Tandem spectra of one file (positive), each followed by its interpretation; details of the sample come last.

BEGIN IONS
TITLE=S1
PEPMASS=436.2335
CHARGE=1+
117.055 100 C5H9O3+
209.118 88 C12H17O3+
135.081 31 C9H11O+
173.096 15 C12H13O+
251.128 13 C14H19O4+
210.121 12
273.133 7 C13H21O6+
118.058 5
191.107 4 C12H15O2+
57.035 4 C3H5O+
318.148 4
136.084 4
71.087 3
344.129 3
END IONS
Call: Likely formula C23H30O7 ([M+NH4]+, ion C23H34NO7+). Likely class: Benzene and substituted derivatives. tR 470 s.
Possible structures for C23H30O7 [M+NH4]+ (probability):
0.20 CC(=O)OCC(O)COc1ccc(C(C)(C)c2ccc(OCC(O)CO)cc2)cc1 (in silico)
0.04 CC(=O)OC(CO)COc1ccc(C(C)(C)c2ccc(OCC(O)CO)cc2)cc1 (in silico)
0.76 other

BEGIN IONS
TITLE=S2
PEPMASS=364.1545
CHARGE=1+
263.107 100 C18H15O2+
115.076 86 C6H11O2+
306.149 52 C20H20NO2+ loss of C2H2O2
105.070 45 C8H9+
101.060 42 C5H9O2+
364.153 28 precursor
73.066 26 C4H9O+
264.110 22
117.055 21 C5H9O3+
318.150 18 C21H20NO2+ loss of CH2O2
239.107 15 C16H15O2+
120.081 13 C8H10N+
155.070 13 C8H11O3+
143.071 12 C7H11O3+
END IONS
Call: Tentative composition C22H22NO4+. tR 471 s.

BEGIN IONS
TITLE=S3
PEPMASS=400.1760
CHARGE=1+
336.160 100 C21H22NO3+ loss of CH2O2 + H2O
135.081 91 C9H11O+
211.112 85 C15H15O+
173.096 65 C12H13O+
354.170 57 C21H24NO4+ loss of CH2O2
159.117 55 C12H15+
209.117 48 C12H17O3+
239.107 38 C16H15O2+
253.122 28 C17H17O2+
213.128 27 C15H17O+
337.167 22
281.117 20 C18H17O3+
105.071 20 C8H9+
382.164 20
END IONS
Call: Tentative composition C22H26NO6+. Another ion of the same compound would help confirm this. tR 472 s.

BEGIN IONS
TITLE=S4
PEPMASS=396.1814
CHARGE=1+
263.107 100 C18H15O2+
159.117 95 C12H15+
318.149 64 C21H20NO2+ loss of C2H6O3
336.160 64 C21H22NO3+ loss of C2H4O2
211.112 52 C15H15O+
239.107 42 C16H15O2+
319.158 34 C21H21NO2+•
364.154 31 C22H22NO4+ loss of CH4O
185.133 29 C14H17+
213.128 26 C15H17O+
187.112 25 C13H15O+
264.110 24
316.134 22 C21H18NO2+ loss of C2H8O3
346.144 22 C22H20NO3+ loss of CH6O2
END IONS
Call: Ion formula C23H26NO5+; adduct and structure open. tR 472 s.

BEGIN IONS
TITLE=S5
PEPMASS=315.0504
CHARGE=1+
297.040 100 C16H9O6+ loss of H2O
273.039 22 C14H9O6+ loss of C2H2O
298.043 19
165.091 15
315.050 12 precursor
109.029 7 C6H5O2+
274.044 5
269.117 5
101.059 4
172.089 4
111.045 3
115.076 3
151.039 3
171.066 3
END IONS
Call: Ion C16H11O7+; neutral C16H10O7, RDBE 12; structure open. tR 473 s.

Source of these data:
Source: Fusarium fujikuroi
Instrument: Q Exactive
This injection: medium: low-nitrogen ICI medium (6 mM NH4NO3); treatment: conditioned medium of R. solanacearum ΔrmyA mutant (no ralsolamycin); material: culture extract
Title: Fusarium
